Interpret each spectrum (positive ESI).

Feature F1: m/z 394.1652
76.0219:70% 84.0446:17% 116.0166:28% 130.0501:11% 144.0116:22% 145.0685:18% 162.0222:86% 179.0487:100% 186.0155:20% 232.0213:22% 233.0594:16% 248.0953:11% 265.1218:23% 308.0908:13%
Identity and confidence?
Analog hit: a known compound | CCCCCCCCCC(=O)NC(CCC(=O)NC(CS)C(=O)NCC(=O)O)C(=O)O | [M+H]+ | delta -68.0626 | -C5H8. Likely C15H27N3O7S, observed as [M+H]+. The scaffold is a hypothesis. tR 7.6 min.
Annotated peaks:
- 76.0219: C2H6NS+
- 84.0446: C4H6NO+
- 116.0166: C4H6NOS+
- 130.0501: C5H8NO3+
- 144.0116: C5H6NO2S+
- 145.0685: C7H13OS+
- 162.0222: C5H8NO3S+
- 233.0594: C8H13N2O4S+
- 265.1218: C10H21N2O4S+
- 308.0908: C10H18N3O6S+ (C5H10O lost)

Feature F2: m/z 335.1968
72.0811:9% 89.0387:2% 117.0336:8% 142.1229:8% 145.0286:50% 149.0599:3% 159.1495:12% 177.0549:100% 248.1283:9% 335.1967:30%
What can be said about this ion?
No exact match. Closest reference: Feruloylputrescine, COc1cc(C=CC(=O)NCCCCN)ccc1O ([M+H]+ 265.1547), shifted by +70.0419 (+C4H6O). Ion C18H27N2O4+, neutral C18H26N2O4. Treat the relationship as a lead only. tR 7.8 min.
Annotated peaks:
- 72.0811: C4H10N+
- 89.0387: C7H5+
- 117.0336: C8H5O+
- 142.1229: C8H16NO+
- 145.0286: C9H5O2+
- 149.0599: C9H9O2+
- 159.1495: C8H19N2O+
- 177.0549: C10H9O3+
- 248.1283: C14H18NO3+ (C4H9NO lost)
- 335.1967: precursor

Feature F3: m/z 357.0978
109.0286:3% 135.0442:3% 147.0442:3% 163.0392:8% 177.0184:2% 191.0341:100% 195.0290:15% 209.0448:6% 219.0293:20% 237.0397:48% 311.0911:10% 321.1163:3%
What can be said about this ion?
Ion formula C19H17O7+; adduct and structure open. Confidence 1.00. tR 7.9 min.
Annotated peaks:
- 163.0392: C9H7O3+
- 191.0341: C10H7O4+
- 195.0290: C9H7O5+
- 209.0448: C10H9O5+
- 219.0293: C11H7O5+
- 237.0397: C11H9O6+
- 311.0911: C18H15O5+ (CH2O2 lost)

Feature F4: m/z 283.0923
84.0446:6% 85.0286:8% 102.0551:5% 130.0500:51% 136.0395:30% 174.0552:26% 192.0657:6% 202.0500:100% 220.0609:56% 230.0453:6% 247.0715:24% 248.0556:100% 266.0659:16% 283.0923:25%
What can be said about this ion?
Ion formula C12H15N2O6+; adduct and structure open. Confidence 1.00. tR 8.1 min.
Annotated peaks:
- 84.0446: C4H6NO+
- 85.0286: C4H5O2+
- 102.0551: C4H8NO2+
- 130.0500: C5H8NO3+
- 136.0395: C7H6NO2+
- 174.0552: C10H8NO2+
- 192.0657: C10H10NO3+ (C2H5NO3 lost)
- 202.0500: C11H8NO3+ (CH7NO3 lost)
- 220.0609: C11H10NO4+ (CH5NO2 lost)
- 230.0453: C12H8NO4+ (2 H2O + NH3 lost)
- 247.0715: C12H11N2O4+ (2 H2O lost)
- 248.0556: C12H10NO5+ (H2O + NH3 lost)
- 266.0659: C12H12NO6+ (NH3 lost)
- 283.0923: precursor

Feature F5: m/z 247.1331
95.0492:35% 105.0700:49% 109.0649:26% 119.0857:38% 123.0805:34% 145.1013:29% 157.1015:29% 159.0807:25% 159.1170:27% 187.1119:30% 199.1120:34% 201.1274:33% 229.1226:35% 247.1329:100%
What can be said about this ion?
Ion formula C15H19O3+; adduct and structure open. Confidence 1.00. tR 7.9 min.
Annotated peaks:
- 95.0492: C6H7O+
- 105.0700: C8H9+
- 109.0649: C7H9O+
- 119.0857: C9H11+
- 123.0805: C8H11O+
- 145.1013: C11H13+
- 157.1015: C12H13+ (C3H6O3 lost)
- 159.0807: C11H11O+ (C4H8O2 lost)
- 159.1170: C12H15+ (C3H4O3 lost)
- 187.1119: C13H15O+ (C2H4O2 lost)
- 199.1120: C14H15O+ (CH4O2 lost)
- 201.1274: C14H17O+ (CH2O2 lost)
- 229.1226: C15H17O2+ (H2O lost)
- 247.1329: precursor

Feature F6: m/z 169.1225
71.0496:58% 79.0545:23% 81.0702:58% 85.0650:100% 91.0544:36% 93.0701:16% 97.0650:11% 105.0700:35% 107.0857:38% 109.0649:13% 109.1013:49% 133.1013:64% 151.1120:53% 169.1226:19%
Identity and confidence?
Ion formula C10H17O2+; adduct and structure open. Confidence 1.00. tR 8.0 min.
Annotated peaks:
- 71.0496: C4H7O+ (C6H10O lost)
- 79.0545: C6H7+ (C4H10O2 lost)
- 81.0702: C6H9+ (C4H8O2 lost)
- 85.0650: C5H9O+ (C5H8O lost)
- 91.0544: C7H7+ (C3H10O2 lost)
- 93.0701: C7H9+ (C3H8O2 lost)
- 97.0650: C6H9O+ (C4H8O lost)
- 105.0700: C8H9+ (C2H8O2 lost)
- 107.0857: C8H11+ (C2H6O2 lost)
- 109.0649: C7H9O+ (C3H8O lost)
- 109.1013: C8H13+ (C2H4O2 lost)
- 133.1013: C10H13+ (2 H2O lost)
- 151.1120: C10H15O+ (H2O lost)
- 169.1226: precursor

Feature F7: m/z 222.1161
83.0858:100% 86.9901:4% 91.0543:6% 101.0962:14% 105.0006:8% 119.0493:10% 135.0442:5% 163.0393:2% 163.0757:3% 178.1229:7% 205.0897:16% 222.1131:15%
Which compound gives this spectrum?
Ion formula C9H20NO3S+; adduct and structure open. Confidence 0.98. tR 7.7 min.
Annotated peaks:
- 83.0858: C6H11+
- 86.9901: C3H3OS+
- 91.0543: C7H7+
- 101.0962: C6H13O+
- 105.0006: C3H5O2S+
- 119.0493: C8H7O+
- 205.0897: C9H17O3S+ (NH3 lost)

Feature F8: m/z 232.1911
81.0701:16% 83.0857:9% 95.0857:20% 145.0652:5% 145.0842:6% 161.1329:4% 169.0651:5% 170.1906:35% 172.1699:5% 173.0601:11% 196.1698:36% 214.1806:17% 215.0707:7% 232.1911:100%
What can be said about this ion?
Ion formula C12H26NO3+; adduct and structure open. Confidence 1.00. tR 7.9 min.
Annotated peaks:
- 81.0701: C6H9+
- 83.0857: C6H11+
- 95.0857: C7H11+
- 161.1329: C12H17+ (H9NO3 lost)
- 170.1906: C11H24N+ (CH2O3 lost)
- 172.1699: C10H22NO+ (C2H4O2 lost)
- 196.1698: C12H22NO+ (2 H2O lost)
- 214.1806: C12H24NO2+ (H2O lost)
- 232.1911: precursor

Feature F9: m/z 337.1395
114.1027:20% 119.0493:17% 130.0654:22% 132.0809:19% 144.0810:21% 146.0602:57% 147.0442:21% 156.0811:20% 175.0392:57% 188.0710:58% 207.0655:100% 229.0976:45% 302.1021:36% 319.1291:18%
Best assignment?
Ion C16H21N2O6+, likely [M+H]+ of C16H20N2O6; structure open. Confidence 0.96. tR 7.7 min.
Annotated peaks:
- 119.0493: C8H7O+
- 130.0654: C9H8N+
- 132.0809: C9H10N+
- 144.0810: C10H10N+
- 146.0602: C9H8NO+
- 147.0442: C9H7O2+
- 156.0811: C11H10N+
- 175.0392: C10H7O3+
- 188.0710: C11H10NO2+
- 207.0655: C11H11O4+
- 229.0976: C13H13N2O2+
- 302.1021: C16H16NO5+ (H2O + NH3 lost)
- 319.1291: C16H19N2O5+ (H2O lost)

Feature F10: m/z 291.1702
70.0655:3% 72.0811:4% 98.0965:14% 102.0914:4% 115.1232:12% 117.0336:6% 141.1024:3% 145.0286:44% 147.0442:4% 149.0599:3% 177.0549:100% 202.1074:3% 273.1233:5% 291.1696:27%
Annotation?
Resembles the [M+H]+ spectrum of Feruloylputrescine (COc1cc(C=CC(=O)NCCCCN)ccc1O, m/z 265.1547); the precursor differs by +C2H2. That gives C16H22N2O3 ([M+H]+). Probably C2H2 more (two carbons and a double bond); the site is not known. The link is tentative. tR 7.7 min.
Annotated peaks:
- 72.0811: C4H10N+
- 98.0965: C6H12N+
- 115.1232: C6H15N2+
- 117.0336: C8H5O+
- 141.1024: C7H13N2O+
- 145.0286: C9H5O2+
- 147.0442: C9H7O2+
- 149.0599: C9H9O2+
- 177.0549: C10H9O3+
- 291.1696: precursor

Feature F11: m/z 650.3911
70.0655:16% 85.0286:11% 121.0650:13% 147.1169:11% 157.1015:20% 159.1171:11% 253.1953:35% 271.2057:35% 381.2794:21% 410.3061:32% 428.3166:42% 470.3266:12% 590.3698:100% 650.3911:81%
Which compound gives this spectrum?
Ion C35H56NO10+, likely [M+H]+ of C35H55NO10; structure open. Class: Steroids and steroid derivatives. Confidence 0.97. tR 8.2 min.
Annotated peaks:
- 70.0655: C4H8N+
- 85.0286: C4H5O2+
- 121.0650: C8H9O+
- 147.1169: C11H15+
- 157.1015: C12H13+
- 159.1171: C12H15+
- 253.1953: C19H25+
- 271.2057: C19H27O+
- 381.2794: C26H37O2+
- 410.3061: C27H40NO2+
- 428.3166: C27H42NO3+
- 470.3266: C29H44NO4+
- 590.3698: C33H52NO8+ (C2H4O2 lost)
- 650.3911: precursor

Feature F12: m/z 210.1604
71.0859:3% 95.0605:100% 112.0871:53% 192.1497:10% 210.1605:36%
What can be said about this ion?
Ion C11H20N3O+, likely [M+H]+ of C11H19N3O; structure open. Class: Fatty Acyls. Confidence 1.00. tR 7.7 min.
Annotated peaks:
- 95.0605: C5H7N2+
- 112.0871: C5H10N3+ (C6H10O lost)
- 192.1497: C11H18N3+ (H2O lost)
- 210.1605: precursor

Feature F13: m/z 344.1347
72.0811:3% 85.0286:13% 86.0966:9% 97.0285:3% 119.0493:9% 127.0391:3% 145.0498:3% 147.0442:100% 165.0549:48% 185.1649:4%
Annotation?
Ion formula C15H22NO8+; adduct and structure open. Confidence 1.00. tR 8.1 min.
Annotated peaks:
- 85.0286: C4H5O2+
- 119.0493: C8H7O+
- 147.0442: C9H7O2+
- 165.0549: C9H9O3+

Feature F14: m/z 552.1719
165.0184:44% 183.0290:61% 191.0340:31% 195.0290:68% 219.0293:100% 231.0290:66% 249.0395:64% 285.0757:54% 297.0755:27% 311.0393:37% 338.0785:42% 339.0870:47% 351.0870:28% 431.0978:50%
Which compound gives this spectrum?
Ion formula probably C25H30NO13+. Confidence 0.77. tR 8.1 min.
Annotated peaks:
- 165.0184: C8H5O4+
- 183.0290: C8H7O5+
- 191.0340: C10H7O4+
- 195.0290: C9H7O5+
- 219.0293: C11H7O5+
- 231.0290: C12H7O5+
- 249.0395: C12H9O6+
- 285.0757: C16H13O5+
- 297.0755: C17H13O5+
- 311.0393: C13H11O9+
- 338.0785: C19H14O6+•
- 339.0870: C19H15O6+
- 431.0978: C21H19O10+

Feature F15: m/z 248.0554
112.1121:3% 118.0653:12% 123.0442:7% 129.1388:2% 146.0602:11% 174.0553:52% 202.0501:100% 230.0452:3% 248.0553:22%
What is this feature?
Ion formula C12H10NO5+; adduct and structure open. Confidence 1.00. tR 8.1 min.
Annotated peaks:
- 118.0653: C8H8N+
- 123.0442: C7H7O2+
- 146.0602: C9H8NO+
- 174.0553: C10H8NO2+ (C2H2O3 lost)
- 202.0501: C11H8NO3+ (CH2O2 lost)
- 248.0553: precursor

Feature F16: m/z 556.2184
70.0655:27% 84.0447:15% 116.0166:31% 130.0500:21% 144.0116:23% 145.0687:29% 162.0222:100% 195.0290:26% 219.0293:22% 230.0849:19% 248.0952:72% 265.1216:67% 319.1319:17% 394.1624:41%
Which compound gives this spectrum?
Ion C21H38N3O12S+, likely [M+H]+ of C21H37N3O12S; structure open. Confidence 0.96. tR 7.7 min.
Annotated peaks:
- 70.0655: C4H8N+
- 84.0447: C4H6NO+
- 116.0166: C4H6NOS+
- 130.0500: C5H8NO3+
- 144.0116: C5H6NO2S+
- 145.0687: C7H13OS+
- 162.0222: C5H8NO3S+
- 195.0290: C9H7O5+
- 230.0849: C10H16NO3S+
- 248.0952: C10H18NO4S+
- 319.1319: C13H23N2O5S+
- 394.1624: C18H24N3O7+

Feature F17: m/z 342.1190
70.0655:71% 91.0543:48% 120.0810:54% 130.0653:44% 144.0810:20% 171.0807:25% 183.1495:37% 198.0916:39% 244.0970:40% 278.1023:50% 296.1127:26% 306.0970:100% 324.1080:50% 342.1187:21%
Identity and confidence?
Ion C15H20NO8+, likely [M+H]+ of C15H19NO8; structure open. Confidence 0.96. tR 8.1 min.
Annotated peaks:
- 70.0655: C4H8N+
- 91.0543: C7H7+
- 120.0810: C8H10N+
- 130.0653: C9H8N+
- 144.0810: C10H10N+
- 171.0807: C12H11O+
- 198.0916: C13H12NO+
- 244.0970: C14H14NO3+ (CH6O5 lost)
- 278.1023: C14H16NO5+ (CH2O2 + H2O lost)
- 296.1127: C14H18NO6+ (CH2O2 lost)
- 306.0970: C15H16NO6+ (2 H2O lost)
- 324.1080: C15H18NO7+ (H2O lost)
- 342.1187: precursor
Candidates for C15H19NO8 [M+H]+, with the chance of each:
- O=C(O)C(Cc1ccccc1)NCC(=O)C(O)C(O)C(O)C(=O)O 13%
- O=C(O)C(Cc1ccccc1)NC(=O)C1OC(O)C(O)C(O)C1O (in silico) 11%
- something else 76%

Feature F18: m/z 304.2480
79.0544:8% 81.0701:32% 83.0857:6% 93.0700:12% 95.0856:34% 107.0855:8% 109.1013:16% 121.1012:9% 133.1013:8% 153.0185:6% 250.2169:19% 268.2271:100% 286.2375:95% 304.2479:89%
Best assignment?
Ion C16H34NO4+, likely [M+H]+ of C16H33NO4; structure open. Confidence 0.96. tR 8.0 min.
Annotated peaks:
- 79.0544: C6H7+
- 81.0701: C6H9+
- 83.0857: C6H11+
- 93.0700: C7H9+
- 95.0856: C7H11+
- 107.0855: C8H11+
- 109.1013: C8H13+
- 121.1012: C9H13+
- 133.1013: C10H13+
- 250.2169: C16H28NO+ (3 H2O lost)
- 268.2271: C16H30NO2+ (2 H2O lost)
- 286.2375: C16H32NO3+ (H2O lost)
- 304.2479: precursor

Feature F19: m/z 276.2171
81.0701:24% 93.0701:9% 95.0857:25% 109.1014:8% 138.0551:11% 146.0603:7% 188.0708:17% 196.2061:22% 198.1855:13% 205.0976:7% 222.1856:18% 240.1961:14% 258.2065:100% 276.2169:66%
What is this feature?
Ion C14H30NO4+, likely [M+H]+ of C14H29NO4; structure open. Confidence 0.98. tR 7.7 min.
Annotated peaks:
- 81.0701: C6H9+
- 93.0701: C7H9+
- 95.0857: C7H11+
- 109.1014: C8H13+
- 196.2061: C13H26N+ (CH4O4 lost)
- 198.1855: C12H24NO+ (C2H6O3 lost)
- 222.1856: C14H24NO+ (3 H2O lost)
- 240.1961: C14H26NO2+ (2 H2O lost)
- 258.2065: C14H28NO3+ (H2O lost)
- 276.2169: precursor

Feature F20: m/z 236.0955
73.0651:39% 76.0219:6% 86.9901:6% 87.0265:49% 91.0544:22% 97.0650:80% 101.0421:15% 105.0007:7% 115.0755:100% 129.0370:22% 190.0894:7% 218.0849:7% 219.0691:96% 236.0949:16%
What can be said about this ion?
Ion formula C9H18NO4S+; adduct and structure open. Confidence 1.00. tR 7.9 min.
Annotated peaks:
- 73.0651: C4H9O+
- 76.0219: C2H6NS+
- 86.9901: C3H3OS+
- 87.0265: C4H7S+
- 91.0544: C7H7+
- 97.0650: C6H9O+
- 101.0421: C5H9S+
- 105.0007: C3H5O2S+
- 115.0755: C6H11O2+
- 129.0370: C6H9OS+
- 190.0894: C8H16NO2S+ (CH2O2 lost)
- 218.0849: C9H16NO3S+ (H2O lost)
- 219.0691: C9H15O4S+ (NH3 lost)
- 236.0949: precursor

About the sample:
Source: Solanum lycopersicum
Mass spectrometer: Q Exactive
Run details: extract: methanol-water (1:1); material: Core; method: Scherzo column, positive ESI, Q Exactive
Dataset: Tomato Endophyte Positive Mode
